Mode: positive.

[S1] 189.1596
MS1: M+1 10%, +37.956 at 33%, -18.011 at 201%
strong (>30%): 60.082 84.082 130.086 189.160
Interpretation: Composition C9H21N2O2+; not identified further. Likely class: Carboxylic acids and derivatives. tR 26 s. Energy setting: 30.

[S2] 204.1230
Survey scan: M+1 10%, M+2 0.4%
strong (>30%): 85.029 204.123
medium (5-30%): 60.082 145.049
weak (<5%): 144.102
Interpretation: Peaks explained: 145.049 C6H9O4+, 85.029 C4H5O2+. Composition C9H18NO4+; not identified further. Likely class: Carboxylic acids and derivatives. tR 14 s. Energy setting: 30.

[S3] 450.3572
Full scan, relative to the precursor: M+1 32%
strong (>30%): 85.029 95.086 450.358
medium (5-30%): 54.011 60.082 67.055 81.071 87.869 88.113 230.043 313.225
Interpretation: Assigned ions: 95.086 C7H11+, 85.029 C4H5O2+. Composition C27H48NO4+; not identified further. tR 78 s. Energy setting: 30.

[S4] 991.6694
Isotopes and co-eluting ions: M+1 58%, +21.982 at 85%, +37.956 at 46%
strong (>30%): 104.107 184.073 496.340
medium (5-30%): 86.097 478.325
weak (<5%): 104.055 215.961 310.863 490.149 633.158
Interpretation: Peaks explained: 215.961 C6H4NO4P2+, 184.073 C5H15NO4P+, 104.107 C5H14NO+, 86.097 C5H12N+. Composition C48H101N2O14P2+; not identified further. Likely class: Glycerophospholipids. tR 85 s. Energy setting: 30.

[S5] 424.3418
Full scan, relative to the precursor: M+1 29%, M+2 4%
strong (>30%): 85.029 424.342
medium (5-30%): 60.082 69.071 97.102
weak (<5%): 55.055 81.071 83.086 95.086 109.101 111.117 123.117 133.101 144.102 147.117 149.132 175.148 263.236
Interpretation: Composition C25H46NO4+; not identified further. Likely class: Fatty Acyls. tR 68 s. Energy setting: 30.

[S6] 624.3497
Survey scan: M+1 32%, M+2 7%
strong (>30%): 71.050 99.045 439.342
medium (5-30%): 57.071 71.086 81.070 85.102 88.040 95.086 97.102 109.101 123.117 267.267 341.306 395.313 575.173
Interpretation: Composition C29H55NO11P+; not identified further. Likely class: Glycerophospholipids. tR 88 s. Energy setting: 30.

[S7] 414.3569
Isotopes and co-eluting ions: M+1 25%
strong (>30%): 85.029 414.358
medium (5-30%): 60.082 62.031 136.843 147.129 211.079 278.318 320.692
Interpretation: Composition C24H48NO4+; not identified further. Likely class: Fatty Acyls. tR 87 s. Energy setting: 30.

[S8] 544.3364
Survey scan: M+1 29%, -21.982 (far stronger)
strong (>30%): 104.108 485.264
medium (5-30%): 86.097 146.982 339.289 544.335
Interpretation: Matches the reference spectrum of LPC 18:1: C26H52NO7P, ion [M+Na]+. Compound class: lysophosphatidylcholine. tR 89 s. Energy setting: 30.

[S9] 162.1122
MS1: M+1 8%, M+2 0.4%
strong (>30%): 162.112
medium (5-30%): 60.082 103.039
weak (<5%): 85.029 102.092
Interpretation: Peaks explained: 103.039 C4H7O3+, 102.092 C5H12NO+, 85.029 C4H5O2+, 60.082 C3H10N+. Composition C7H16NO3+; not identified further. tR 13 s. Energy setting: 30.

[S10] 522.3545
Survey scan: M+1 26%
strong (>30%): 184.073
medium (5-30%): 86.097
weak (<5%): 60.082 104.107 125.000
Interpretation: Composition C26H53NO7P+; not identified further. Likely class: Glycerophospholipids. tR 84 s. Energy setting: 30.

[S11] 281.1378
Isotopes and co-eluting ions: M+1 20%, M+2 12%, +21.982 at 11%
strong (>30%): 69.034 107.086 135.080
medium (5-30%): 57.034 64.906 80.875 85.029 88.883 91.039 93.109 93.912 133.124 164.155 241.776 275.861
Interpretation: Peaks explained: 135.080 C9H11O+, 107.086 C8H11+, 85.029 C4H5O2+, 69.034 C4H5O+. Composition C15H21O5+; not identified further. tR 31 s. Energy setting: 30.

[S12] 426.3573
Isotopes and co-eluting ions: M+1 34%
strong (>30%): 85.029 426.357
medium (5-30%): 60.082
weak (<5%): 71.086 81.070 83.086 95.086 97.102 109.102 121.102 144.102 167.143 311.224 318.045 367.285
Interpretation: Composition C25H48NO4+; not identified further. Likely class: Fatty Acyls. tR 83 s. Energy setting: 30.

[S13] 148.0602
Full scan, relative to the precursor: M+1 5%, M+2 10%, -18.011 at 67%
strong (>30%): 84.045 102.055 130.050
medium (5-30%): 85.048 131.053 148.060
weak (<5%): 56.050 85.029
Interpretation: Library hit: glutamic acid; C5H9NO4; [M+H]+; NC(CCC(=O)O)C(=O)O. Belongs to Carboxylic acids and derivatives. tR 13 s. Energy setting: 30.

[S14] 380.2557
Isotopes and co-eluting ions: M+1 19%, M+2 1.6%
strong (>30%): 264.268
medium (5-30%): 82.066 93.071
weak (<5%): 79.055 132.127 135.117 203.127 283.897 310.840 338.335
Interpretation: [M+H]+ of SPBP 18:1;O2, C18H38NO5P; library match, given at the level the spectrum supports. The places of the oxygens and of any double bond are not determined. (sphingoid base phosphate). tR 64 s. Energy setting: 30.

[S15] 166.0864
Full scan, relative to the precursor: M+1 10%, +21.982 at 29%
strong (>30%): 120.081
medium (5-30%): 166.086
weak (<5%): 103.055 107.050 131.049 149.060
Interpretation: Fragments: 149.060 C9H9O2+, 131.049 C9H7O+, 120.081 C8H10N+, 107.050 C7H7O+, 103.055 C8H7+. [M+H]+, C9H11NO2, C(c1ccccc1)C(N)C(=O)O, Phenylalanine [level 2]. tR 16 s. Energy setting: 30.

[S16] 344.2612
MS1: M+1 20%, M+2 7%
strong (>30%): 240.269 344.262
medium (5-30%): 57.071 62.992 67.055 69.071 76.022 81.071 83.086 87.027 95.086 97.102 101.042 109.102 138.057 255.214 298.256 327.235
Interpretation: Assigned ions: 298.256 C18H36NS+, 240.269 C16H34N+, 83.086 C6H11+, 81.071 C6H9+. C19H38NO2S+; most likely C19H37NO2S as [M+H]+. No structure assigned. Likely class: Carboxylic acids and derivatives. tR 89 s. Energy setting: 30.
Candidates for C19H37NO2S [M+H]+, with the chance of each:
- CCCCCCCCCCCCCCCC1NC(C(=O)O)CS1 (in silico) (21%)
- something else (79%)

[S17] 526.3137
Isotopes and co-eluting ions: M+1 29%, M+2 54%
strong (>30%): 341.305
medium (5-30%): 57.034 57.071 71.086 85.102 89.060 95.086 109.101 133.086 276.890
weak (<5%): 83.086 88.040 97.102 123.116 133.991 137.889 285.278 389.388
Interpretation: Composition C24H49NO9P+; not identified further. Likely class: Glycerophospholipids. tR 83 s. Energy setting: 30.

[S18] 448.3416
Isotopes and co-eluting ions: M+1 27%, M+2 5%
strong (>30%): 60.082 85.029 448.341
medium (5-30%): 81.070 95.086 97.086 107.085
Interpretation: Characteristic ions: 85.029 acylcarnitine marker, 60.082 protonated trimethylamine. [M+H]+ of C27H45NO4. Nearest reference: CAR 20:4; the fit is partial. (acylcarnitine). tR 70 s. Energy setting: 30.

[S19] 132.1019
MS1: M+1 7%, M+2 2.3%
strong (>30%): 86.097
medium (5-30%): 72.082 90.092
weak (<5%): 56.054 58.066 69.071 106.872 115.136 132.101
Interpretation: C6H14NO2+; most likely C6H13NO2 as [M+H]+. No structure assigned. Likely class: Carboxylic acids and derivatives. tR 77 s. Energy setting: 30.
Candidates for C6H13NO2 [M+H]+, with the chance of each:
- Leucine, CC(C)CC(N)C(=O)O (27%)
- Isoleucine, CCC(C)C(N)C(=O)O (15%)
- something else (58%)

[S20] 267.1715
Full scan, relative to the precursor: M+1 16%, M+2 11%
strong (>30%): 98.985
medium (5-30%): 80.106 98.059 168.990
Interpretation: Composition C12H28O4P+; not identified further. Likely class: Organic phosphoric acids and derivatives. tR 72 s. Energy setting: 30.
Candidates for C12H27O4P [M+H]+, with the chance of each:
- Tributyl phosphate, CCCCOP(=O)(OCCCC)OCCCC (28%)
- Triisobutyl phosphate, CC(C)COP(=O)(OCC(C)C)OCC(C)C (6%)
- something else (66%)

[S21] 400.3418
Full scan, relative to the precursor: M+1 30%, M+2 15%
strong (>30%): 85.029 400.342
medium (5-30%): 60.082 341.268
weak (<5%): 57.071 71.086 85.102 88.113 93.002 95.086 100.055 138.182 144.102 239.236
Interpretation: Composition C23H46NO4+; not identified further. Likely class: Fatty Acyls. tR 78 s. Energy setting: 30.

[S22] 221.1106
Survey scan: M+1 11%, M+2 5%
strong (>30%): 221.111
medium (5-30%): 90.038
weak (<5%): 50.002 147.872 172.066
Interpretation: Xylazine, Cc1cccc(C)c1NC1=NCCCS1; C12H16N2S, [M+H]+. No standard was run. tR 55 s. Energy setting: 30.
Candidates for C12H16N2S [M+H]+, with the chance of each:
- Xylazine, Cc1cccc(C)c1NC1=NCCCS1 (90%)
- something else (10%)

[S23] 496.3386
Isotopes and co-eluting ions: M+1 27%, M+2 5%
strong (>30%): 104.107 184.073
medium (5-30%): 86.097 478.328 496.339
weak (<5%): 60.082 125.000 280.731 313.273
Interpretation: LPC 16:0, C24H50NO7P, [M+H]+; lysophosphatidylcholine by its class-specific fragments. tR 88 s. Energy setting: 30.

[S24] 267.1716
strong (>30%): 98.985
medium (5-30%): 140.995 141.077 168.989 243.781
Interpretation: Composition C12H28O4P+; not identified further. Likely class: Organic phosphoric acids and derivatives. tR 10 s. Energy setting: 30.
Candidates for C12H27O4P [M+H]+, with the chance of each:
- Tributyl phosphate, CCCCOP(=O)(OCCCC)OCCCC (31%)
- Triisobutyl phosphate, CC(C)COP(=O)(OCC(C)C)OCC(C)C (7%)
- something else (62%)

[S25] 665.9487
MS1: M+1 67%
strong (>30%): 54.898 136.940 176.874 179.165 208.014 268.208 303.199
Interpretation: Not annotated. tR 19 s. Energy setting: 30.

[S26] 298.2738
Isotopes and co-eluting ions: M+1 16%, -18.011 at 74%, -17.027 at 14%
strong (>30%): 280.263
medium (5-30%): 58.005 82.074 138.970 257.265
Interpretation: Composition C18H36NO2+; not identified further. tR 66 s. Energy setting: 30.
Candidates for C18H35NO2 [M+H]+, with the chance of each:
- Cassine, CC(=O)CCCCCCCCCCC1CCC(O)C(C)N1 (30%)
- something else (70%)

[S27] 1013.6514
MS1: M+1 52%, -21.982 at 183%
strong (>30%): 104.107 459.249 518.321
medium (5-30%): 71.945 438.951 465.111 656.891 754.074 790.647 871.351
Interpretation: Composition C48H100N2NaO14P2+; not identified further. Likely class: Glycerophospholipids. tR 85 s. Energy setting: 30.

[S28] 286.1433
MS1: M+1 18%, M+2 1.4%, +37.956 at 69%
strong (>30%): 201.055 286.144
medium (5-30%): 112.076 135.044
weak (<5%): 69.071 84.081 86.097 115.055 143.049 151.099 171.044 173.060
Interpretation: Neutral losses: C5H11N (piperidine) to 201.055. [M+H]+, C17H19NO3, O=C(C=CC=Cc1ccc2c(c1)OCO2)N1CCCCC1, Piperine [level 2]. tR 27 s. Energy setting: 30.

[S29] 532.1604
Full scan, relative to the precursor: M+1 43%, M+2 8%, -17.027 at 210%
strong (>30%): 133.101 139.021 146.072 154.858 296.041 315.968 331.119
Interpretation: Composition C30H30NO4S2+; not identified further. This ion alone may not settle the call. tR 80 s. Energy setting: 30.

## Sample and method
Source: Homo sapiens
Acquired on: Thermo Q Exactive Orbitrap
Method: reversed-phase C18, positive mode
Extract: methanol
Material: whole blood
Clinical group: maple syrup urine disease
Sample metadata: chromatography: Reversed phase; Phenomenex Kinetex C18 (30 x 2.1mm,1.7um); disease state: MSUD
Project: Untargeted lipidomics characterization of blood samples from patients with maple syrup urine disease (MSUD) in comparison to healthy controls
Accession: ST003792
